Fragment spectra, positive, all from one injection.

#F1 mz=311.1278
{"peaks": [[109.065, 7, "C7H9O+"], [122.037, 12, "C7H6O2+•"], [137.060, 100, "C8H9O2+"], [161.060, 7, "C10H9O2+"], [187.076, 30, "C12H11O2+"], [190.078, 16, "C15H10+•"], [191.086, 34, "C15H11+"], [208.088, 10], [218.073, 12, "C16H10O+•"], [219.081, 53, "C16H11O+ (loss of C3H8O3)"], [235.076, 9, "C16H11O2+ (loss of C3H8O2)"], [236.083, 18, "C16H12O2+•"], [247.076, 32, "C17H11O2+ (loss of C2H8O2)"], [248.084, 6], [251.107, 63, "C17H15O2+ (loss of C2H4O2)"], [253.086, 10, "C16H13O3+ (loss of C3H6O)"], [261.091, 8], [264.078, 14, "C17H12O3+•"], [279.102, 77, "C18H15O3+ (loss of CH4O)"], [281.081, 13, "C17H13O4+ (loss of C2H6)"], [296.104, 19, "C18H16O4+•"], [311.128, 94, "C19H19O4+ (precursor)"]]}
What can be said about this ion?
Ion formula C19H19O4+; adduct and structure open. (p = 1.00). Energy setting: 27.5.

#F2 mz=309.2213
{"peaks": [[67.055, 32, "C5H7+"], [69.071, 18, "C5H9+"], [79.055, 28, "C6H7+"], [81.071, 41, "C6H9+"], [91.055, 42, "C7H7+"], [93.071, 59, "C7H9+"], [95.050, 47, "C6H7O+"], [95.086, 39, "C7H11+"], [105.070, 84, "C8H9+"], [107.086, 35, "C8H11+"], [119.086, 55, "C9H11+"], [121.102, 94, "C9H13+"], [131.086, 31, "C10H11+"], [133.101, 43, "C10H13+"], [143.086, 29, "C11H11+"], [145.101, 44, "C11H13+"], [157.101, 35, "C12H13+"], [159.117, 38, "C12H15+"], [171.117, 21, "C13H15+"], [173.133, 19, "C13H17+"], [187.148, 20, "C14H19+"], [309.221, 100, "C22H29O+ (precursor)"]]}
Which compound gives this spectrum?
Ion formula C22H29O+; adduct and structure open. (p = 0.97). Energy setting: 27.5.

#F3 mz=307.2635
{"peaks": [[67.055, 20, "C5H7+"], [69.071, 28, "C5H9+"], [81.071, 38, "C6H9+"], [85.066, 100, "C5H9O+"], [93.071, 26, "C7H9+"], [95.086, 41, "C7H11+"], [97.065, 42, "C6H9O+"], [107.086, 35, "C8H11+"], [109.102, 44, "C8H13+"], [119.086, 29, "C9H11+"], [121.029, 88], [121.102, 35, "C9H13+"], [123.117, 25, "C9H15+"], [133.101, 23, "C10H13+"], [135.117, 19, "C10H15+"], [147.117, 19, "C11H15+"], [149.133, 18, "C11H17+"], [161.133, 22, "C12H17+"], [213.055, 26], [271.243, 32, "C20H31+ (loss of 2 H2O)"], [289.253, 78, "C20H33O+ (loss of H2O)"], [307.264, 29, "C20H35O2+ (precursor)"]]}
What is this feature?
Ion formula C20H35O2+; adduct and structure open. (p = 1.00). Energy setting: 27.5.

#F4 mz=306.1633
{"peaks": [[57.071, 100, "C4H9+ (piece *C(C)(C)C)"], [59.991, 10, "CH2NS+"], [69.904, 4], [86.061, 15, "C4H8NO+"], [102.038, 2, "C4H8NS+"], [106.066, 67, "C7H8N+"], [116.053, 48, "C5H10NS+"], [145.043, 10, "C5H9N2OS+"], [201.106, 54, "C9H17N2OS+"], [208.054, 5, "C9H10N3OS+ (loss of C7H14)"], [250.101, 3, "C12H16N3OS+ (piece *N=C1SCN(c2ccccc2)C(=O)N1C(C)C)"], [306.164, 5, "C16H24N3OS+ (precursor)"]]}
Which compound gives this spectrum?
Level 2: buprofezin | C16H23N3OS | [M+H]+ | CC(C)N1C(=O)N(c2ccccc2)CSC1=NC(C)(C)C. Energy setting: 27.5.

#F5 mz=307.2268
{"peaks": [[55.055, 26, "C4H7+"], [57.034, 28, "C3H5O+"], [57.071, 14, "C4H9+"], [67.055, 100, "C5H7+"], [69.071, 19, "C5H9+"], [72.045, 12], [79.055, 67, "C6H7+"], [81.071, 88, "C6H9+"], [83.086, 9, "C6H11+"], [91.055, 32, "C7H7+"], [93.071, 62, "C7H9+"], [95.086, 58, "C7H11+"], [105.070, 19, "C8H9+"], [107.086, 22, "C8H11+"], [109.102, 25, "C8H13+"], [119.086, 15, "C9H11+"], [121.102, 30, "C9H13+"], [131.086, 9, "C10H11+"], [133.101, 10, "C10H13+"], [135.117, 15, "C10H15+"], [145.101, 9, "C11H13+"], [307.227, 89, "C19H31O3+ (precursor)"]]}
Which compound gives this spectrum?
Ion formula C19H31O3+; adduct and structure open. (p = 1.00). Energy setting: 27.5.

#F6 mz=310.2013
{"peaks": [[149.060, 2], [161.060, 3], [164.071, 9, "C9H10NO2+"], [177.079, 25, "C10H11NO2+•"], [178.087, 2], [230.154, 2], [248.165, 100, "C15H22NO2+ (loss of C2H6O2)"], [292.191, 19, "C17H26NO3+ (loss of H2O)"], [310.201, 23, "C17H28NO4+ (precursor)"]]}
Which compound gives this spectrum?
C17H28NO4+; most likely C17H27NO4 as [M+H]+. No structure assigned. Likely class: Tetrahydroisoquinolines. (p = 0.98). Energy setting: 27.5.

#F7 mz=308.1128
{"peaks": [[67.055, 7, "C5H7+"], [69.034, 40, "C4H5O+"], [76.022, 2], [79.055, 3], [81.034, 2], [95.050, 3], [97.065, 4], [109.029, 2], [152.071, 100, "C8H10NO2+"], [177.078, 13, "C10H11NO2+•"], [246.149, 6], [290.175, 4]]}
Identity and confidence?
Ion formula C15H18NO6+; adduct and structure open. (p = 0.98). Energy setting: 27.5.

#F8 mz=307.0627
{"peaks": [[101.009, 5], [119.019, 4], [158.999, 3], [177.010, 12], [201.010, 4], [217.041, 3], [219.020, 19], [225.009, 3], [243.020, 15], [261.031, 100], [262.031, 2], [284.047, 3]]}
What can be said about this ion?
Not annotated. Energy setting: 27.5.

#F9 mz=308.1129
{"peaks": [[67.055, 5, "C5H7+"], [69.034, 38, "C4H5O+"], [79.055, 2], [81.034, 2], [95.050, 2], [109.029, 2], [152.071, 100, "C8H10NO2+"], [177.078, 6], [246.149, 2]]}
Best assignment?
Ion formula C15H18NO6+; adduct and structure open. (p = 0.98). Energy setting: 27.5.

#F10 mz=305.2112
{"peaks": [[67.055, 15, "C5H7+"], [69.071, 19, "C5H9+"], [81.071, 41, "C6H9+"], [85.065, 17], [91.055, 15, "C7H7+"], [93.071, 27, "C7H9+"], [95.086, 36, "C7H11+"], [105.070, 23, "C8H9+"], [107.086, 36, "C8H11+"], [109.065, 24], [109.102, 31, "C8H13+"], [119.086, 20, "C9H11+"], [121.101, 31, "C9H13+"], [133.101, 19, "C10H13+"], [137.060, 100, "C8H9O2+"], [145.101, 16, "C11H13+"], [147.117, 15, "C11H15+"], [149.132, 25, "C11H17+"], [159.117, 15, "C12H15+"], [243.174, 20], [287.200, 22, "C19H27O2+ (loss of H2O)"], [305.211, 40, "C19H29O3+ (precursor)"]]}
What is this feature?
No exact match. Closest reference: 2-Androstenone, CC12CCC3C(CCC4CC=CCC43C)C1CCC2=O ([M+H]+ 273.2213), shifted by +31.9898 (+O2). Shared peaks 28, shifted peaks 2. Likely C19H28O3, observed as [M+H]+. The formula is firmer than the structure. Energy setting: 27.5.

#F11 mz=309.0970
{"peaks": [[55.055, 2], [59.050, 10, "C3H7O+"], [69.034, 5, "C4H5O+"], [81.034, 11, "C5H5O+"], [85.029, 4, "C4H5O2+"], [91.055, 10, "C7H7+"], [97.029, 3], [100.113, 5], [105.070, 2], [109.029, 3], [117.034, 7, "C8H5O+"], [119.050, 24, "C8H7O+"], [145.029, 21, "C9H5O2+"], [147.044, 100, "C9H7O2+"], [149.060, 2], [163.039, 2], [165.055, 4, "C9H9O3+"], [177.055, 40, "C10H9O3+"], [231.065, 5, "C13H11O4+ (loss of C2H6O3)"], [247.154, 3], [261.087, 2], [291.086, 13, "C15H15O6+ (loss of H2O)"]]}
Which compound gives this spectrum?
Ion formula C15H17O7+; adduct and structure open. (p = 1.00). Energy setting: 27.5.

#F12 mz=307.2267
{"peaks": [[55.055, 29, "C4H7+"], [57.034, 32, "C3H5O+"], [67.055, 100, "C5H7+"], [69.071, 17, "C5H9+"], [79.055, 72, "C6H7+"], [81.071, 80, "C6H9+"], [83.086, 10, "C6H11+"], [91.055, 38, "C7H7+"], [93.070, 72, "C7H9+"], [95.086, 59, "C7H11+"], [105.070, 20, "C8H9+"], [107.086, 23, "C8H11+"], [109.102, 27, "C8H13+"], [119.086, 10, "C9H11+"], [121.101, 31, "C9H13+"], [123.117, 9, "C9H15+"], [131.086, 13, "C10H11+"], [133.102, 12, "C10H13+"], [135.117, 16, "C10H15+"], [145.101, 9, "C11H13+"], [215.180, 9, "C16H23+ (loss of C3H8O3)"], [307.227, 91, "C19H31O3+ (precursor)"]]}
Best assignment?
Ion formula C19H31O3+; adduct and structure open. (p = 1.00). Energy setting: 27.5.

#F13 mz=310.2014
{"peaks": [[137.060, 3], [147.044, 5, "C9H7O2+"], [148.047, 2], [161.060, 2], [164.071, 8, "C9H10NO2+"], [177.079, 24, "C10H11NO2+•"], [178.058, 3], [248.165, 100, "C15H22NO2+ (loss of C2H6O2)"], [292.191, 13, "C17H26NO3+ (loss of H2O)"], [310.201, 27, "C17H28NO4+ (precursor)"]]}
Annotation?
Ion formula C17H28NO4+; adduct and structure open. Likely class: Tetrahydroisoquinolines. (p = 1.00). Energy setting: 27.5.

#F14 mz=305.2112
{"peaks": [[67.055, 14, "C5H7+"], [69.071, 22, "C5H9+"], [79.055, 15, "C6H7+"], [81.071, 39, "C6H9+"], [91.055, 17, "C7H7+"], [93.071, 32, "C7H9+"], [95.086, 38, "C7H11+"], [105.070, 22, "C8H9+"], [107.086, 36, "C8H11+"], [109.065, 22, "C7H9O+"], [109.102, 27, "C8H13+"], [119.086, 25, "C9H11+"], [121.102, 28, "C9H13+"], [133.101, 15, "C10H13+"], [137.060, 100, "C8H9O2+"], [145.101, 16, "C11H13+"], [147.117, 19, "C11H15+"], [149.133, 26, "C11H17+"], [201.164, 15, "C15H21+"], [243.174, 15, "C17H23O+ (loss of C2H6O2)"], [287.201, 23, "C19H27O2+ (loss of H2O)"], [305.211, 40, "C19H29O3+ (precursor)"]]}
Best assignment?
Ion formula C19H29O3+; adduct and structure open. (p = 0.99). Energy setting: 27.5.

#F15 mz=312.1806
{"peaks": [[56.050, 5, "C3H6N+"], [56.966, 3], [61.029, 6, "C2H5O2+"], [70.066, 4, "C4H8N+"], [91.055, 3, "C7H7+"], [105.070, 3, "C8H9+"], [131.086, 8, "C10H11+"], [133.029, 5, "C8H5O2+"], [145.102, 3, "C11H13+"], [149.096, 5, "C10H13O+"], [159.081, 6, "C11H11O+"], [174.128, 4, "C12H16N+"], [177.091, 7, "C11H13O2+"], [179.033, 5], [191.107, 6, "C12H15O2+"], [202.122, 5, "C13H16NO+"], [211.006, 3], [219.102, 3, "C13H15O3+ (loss of C3H11NO2)"], [244.133, 6, "C15H18NO2+ (loss of CH8O3)"], [262.144, 7, "C15H20NO3+ (loss of CH6O2)"], [280.155, 13, "C15H22NO4+ (loss of CH4O)"], [312.181, 100, "C16H26NO5+ (precursor)"]]}
Annotation?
Ion formula C16H26NO5+; adduct and structure open. (p = 1.00). Energy setting: 27.5.

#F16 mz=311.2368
{"peaks": [[55.055, 25, "C4H7+"], [67.055, 44, "C5H7+"], [69.071, 61, "C5H9+"], [79.055, 33, "C6H7+"], [81.071, 45, "C6H9+"], [91.055, 46, "C7H7+"], [93.070, 96, "C7H9+"], [95.050, 55, "C6H7O+"], [95.086, 100, "C7H11+"], [97.065, 35, "C6H9O+"], [105.070, 75, "C8H9+"], [107.086, 61, "C8H11+"], [109.102, 43, "C8H13+"], [119.086, 78, "C9H11+"], [121.101, 52, "C9H13+"], [133.101, 37, "C10H13+"], [145.101, 42, "C11H13+"], [147.117, 30, "C11H15+"], [157.102, 30, "C12H13+"], [159.117, 45, "C12H15+"], [177.164, 21, "C13H21+"], [311.234, 41]]}
Best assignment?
Ion formula C22H31O+; adduct and structure open. (p = 0.99). Energy setting: 27.5.
Ranked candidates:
Desogestrel, C#CC1(O)CCC2C3CCC4=CCCCC4C3C(=C)CC21CC as [M+H]+, p=7%
CC(C=CC=C(C)C1=CC2=C(C)CCCC2(C)CCC1)=CC=O as [M+H]+, p=7%
CC(C=CC=C(C)C1=CC2=C(CCC1)CCCC2(C)C)=CC=O as [M+H]+, p=6%
CC12Cc3cocc3CC1CCC1C2CCC2(C)C1CCC2(C)O as [M+H-H2O]+, p=4%
not listed, p=76%

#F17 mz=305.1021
{"peaks": [[55.019, 7, "C3H3O+"], [55.055, 4], [69.071, 5, "C5H9+"], [73.029, 3], [79.055, 8, "C6H7+"], [81.071, 7, "C6H9+"], [85.065, 4], [91.055, 4, "C7H7+"], [95.086, 4], [105.070, 3], [107.049, 4], [107.086, 4], [160.052, 5], [163.039, 4, "C9H7O3+"], [175.039, 11, "C10H7O3+"], [193.049, 6, "C10H9O4+"], [201.055, 60, "C12H9O3+"], [201.091, 5, "C13H13O2+"], [219.065, 18, "C12H11O4+ (loss of C4H6O2)"], [243.102, 50, "C15H15O3+ (loss of CH2O3)"], [261.112, 100, "C15H17O4+ (loss of CO2)"], [305.102, 5, "C16H17O6+ (precursor)"]]}
What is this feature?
Level 4: C16H16O6 | [M+H]+. Energy setting: 27.5.

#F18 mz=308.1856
{"peaks": [[69.034, 10, "C4H5O+"], [76.022, 4], [91.054, 3], [97.066, 4], [117.070, 3], [131.049, 10, "C9H7O+"], [137.060, 5, "C8H9O2+"], [145.065, 5, "C10H9O+"], [147.044, 4], [149.060, 23, "C9H9O2+"], [152.071, 26, "C8H10NO2+"], [161.060, 3], [162.055, 5, "C9H8NO2+"], [163.075, 6, "C10H11O2+"], [175.075, 3], [176.071, 4], [177.079, 100, "C10H11NO2+•"], [246.149, 45, "C15H20NO2+ (loss of C2H6O2)"], [273.149, 4, "C17H21O3+ (loss of H2O + NH3)"], [290.175, 19, "C17H24NO3+ (loss of H2O)"], [291.158, 4], [308.185, 60, "C17H26NO4+ (precursor)"]]}
What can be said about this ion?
Ion formula C17H26NO4+; adduct and structure open. (p = 0.99). Energy setting: 27.5.

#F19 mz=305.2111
{"peaks": [[69.071, 10, "C5H9+"], [81.071, 8, "C6H9+"], [85.029, 15, "C4H5O2+"], [91.055, 11, "C7H7+"], [93.070, 9, "C7H9+"], [95.086, 11, "C7H11+"], [105.070, 17, "C8H9+"], [107.086, 12, "C8H11+"], [109.102, 19, "C8H13+"], [119.086, 14, "C9H11+"], [121.101, 10, "C9H13+"], [131.086, 10, "C10H11+"], [133.101, 12, "C10H13+"], [145.101, 9, "C11H13+"], [157.101, 8, "C12H13+"], [159.081, 9, "C11H11O+"], [161.133, 8, "C12H17+"], [173.096, 21, "C12H13O+"], [227.179, 9, "C17H23+ (loss of C2H6O3)"], [229.159, 100, "C16H21O+ (loss of C3H8O2)"], [287.201, 22, "C19H27O2+ (loss of H2O)"], [305.215, 7, "C19H29O3+ (precursor)"]]}
Best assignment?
C19H29O3+; most likely C19H28O3 as [M+H]+. No structure assigned. (p = 0.85). Energy setting: 27.5.
Ranked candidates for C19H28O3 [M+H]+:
11-Ketoandrosterone, CC12CC(=O)C3C(CCC4CC(O)CCC43C)C1CCC2=O, p=14%
not listed, p=86%

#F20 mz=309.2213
{"peaks": [[67.055, 32, "C5H7+"], [69.071, 20, "C5H9+"], [79.055, 30, "C6H7+"], [81.071, 45, "C6H9+"], [91.055, 43, "C7H7+"], [93.070, 68, "C7H9+"], [95.050, 47, "C6H7O+"], [95.086, 42, "C7H11+"], [105.070, 69, "C8H9+"], [107.086, 36, "C8H11+"], [109.102, 22, "C8H13+"], [119.086, 57, "C9H11+"], [121.102, 100, "C9H13+"], [131.086, 40, "C10H11+"], [133.101, 43, "C10H13+"], [143.086, 26, "C11H11+"], [145.101, 49, "C11H13+"], [157.101, 34, "C12H13+"], [159.117, 35, "C12H15+"], [169.102, 20, "C13H13+"], [173.132, 21, "C13H17+"], [309.221, 85, "C22H29O+ (precursor)"]]}
What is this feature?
Ion formula C22H29O+; adduct and structure open. (p = 0.97). Energy setting: 27.5.

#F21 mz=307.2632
{"peaks": [[67.055, 17, "C5H7+"], [69.071, 30, "C5H9+"], [71.050, 17, "C4H7O+"], [81.071, 32, "C6H9+"], [85.065, 100, "C5H9O+"], [93.070, 18, "C7H9+"], [95.086, 38, "C7H11+"], [97.065, 39, "C6H9O+"], [105.070, 18, "C8H9+"], [107.086, 32, "C8H11+"], [109.102, 50, "C8H13+"], [119.086, 27, "C9H11+"], [121.101, 27, "C9H13+"], [123.117, 27, "C9H15+"], [133.101, 24, "C10H13+"], [135.117, 15, "C10H15+"], [147.117, 17, "C11H15+"], [159.117, 16, "C12H15+"], [161.133, 18, "C12H17+"], [271.242, 34, "C20H31+ (loss of 2 H2O)"], [289.253, 76, "C20H33O+ (loss of H2O)"], [307.264, 28, "C20H35O2+ (precursor)"]]}
Which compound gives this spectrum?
Ion formula C20H35O2+; adduct and structure open. (p = 1.00). Energy setting: 27.5.

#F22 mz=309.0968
{"peaks": [[89.039, 3], [97.029, 4], [117.034, 18, "C8H5O+"], [137.060, 2], [145.029, 50, "C9H5O2+"], [149.060, 5, "C9H9O2+"], [177.055, 100, "C10H9O3+"], [231.065, 14, "C13H11O4+ (loss of C2H6O3)"], [291.086, 13, "C15H15O6+ (loss of H2O)"]]}
What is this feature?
Ion formula C15H17O7+; adduct and structure open. Likely class: Cinnamic acids and derivatives. (p = 0.99). Energy setting: 27.5.

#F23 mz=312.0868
{"peaks": [[91.055, 2, "C7H7+"], [95.061, 2], [123.044, 2, "C7H7O2+"], [133.028, 3, "C8H5O2+"], [137.060, 4, "C8H9O2+"], [138.063, 2], [150.041, 3], [152.071, 3], [220.082, 3], [226.050, 2, "C13H8NO3+ (loss of C4H6O2)"], [240.066, 2, "C14H10NO3+ (loss of C3H4O2)"], [241.073, 12, "C14H11NO3+•"], [242.081, 6, "C14H12NO3+ (loss of C3H2O2)"], [248.071, 3, "C16H10NO2+ (loss of CH2O2 + H2O)"], [252.066, 2, "C15H10NO3+ (loss of C2H4O2)"], [252.109, 2], [266.081, 6, "C16H12NO3+ (loss of CH2O2)"], [280.105, 3], [294.076, 7, "C17H12NO4+ (loss of H2O)"], [296.055, 7, "C16H10NO5+ (loss of CH4)"], [297.063, 5, "C16H11NO5+•"], [312.087, 100, "C17H14NO5+ (precursor)"]]}
Best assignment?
C17H14NO5+; most likely C17H13NO5 as [M+H]+. No structure assigned. (p = 0.82). Energy setting: 27.5.

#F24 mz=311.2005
{"peaks": [[71.050, 10, "C4H7O+"], [81.034, 13, "C5H5O+"], [81.071, 10, "C6H9+"], [91.055, 10, "C7H7+"], [95.050, 8, "C6H7O+"], [95.086, 10, "C7H11+"], [105.070, 10, "C8H9+"], [107.086, 9, "C8H11+"], [119.086, 8, "C9H11+"], [143.086, 8, "C11H11+"], [155.086, 9, "C12H11+"], [157.102, 9, "C12H13+"], [159.117, 8, "C12H15+"], [169.101, 8, "C13H13+"], [171.081, 11, "C12H11O+"], [173.097, 8, "C12H13O+"], [183.117, 8, "C14H15+"], [185.097, 9, "C13H13O+"], [197.133, 7, "C15H17+"], [225.128, 33, "C16H17O+ (loss of C5H10O)"], [293.188, 10], [311.201, 100, "C21H27O2+ (precursor)"]]}
Which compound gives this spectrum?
Ion formula C21H27O2+; adduct and structure open. (p = 1.00). Energy setting: 27.5.

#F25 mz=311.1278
{"peaks": [[109.065, 7, "C7H9O+"], [122.037, 12, "C7H6O2+•"], [137.060, 100, "C8H9O2+"], [161.060, 7, "C10H9O2+"], [187.076, 30, "C12H11O2+"], [190.078, 16, "C15H10+•"], [191.086, 34, "C15H11+"], [208.088, 10], [218.073, 12, "C16H10O+•"], [219.081, 53, "C16H11O+ (loss of C3H8O3)"], [235.076, 9, "C16H11O2+ (loss of C3H8O2)"], [236.083, 18, "C16H12O2+•"], [247.076, 32, "C17H11O2+ (loss of C2H8O2)"], [248.084, 6], [251.107, 63, "C17H15O2+ (loss of C2H4O2)"], [253.086, 10, "C16H13O3+ (loss of C3H6O)"], [261.091, 8], [264.078, 14, "C17H12O3+•"], [279.102, 77, "C18H15O3+ (loss of CH4O)"], [281.081, 13, "C17H13O4+ (loss of C2H6)"], [296.104, 19, "C18H16O4+•"], [311.128, 94, "C19H19O4+ (precursor)"]]}
What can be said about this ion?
Ion formula C19H19O4+; adduct and structure open. (p = 0.99). Energy setting: 27.5.

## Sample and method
Organism listed for the study: Adiantum capillus-veneris
Mass spectrometer: Q Exactive
Study: Reference metabolome of Adiantum capillus-veneris, several tissues, redundant spectra removed
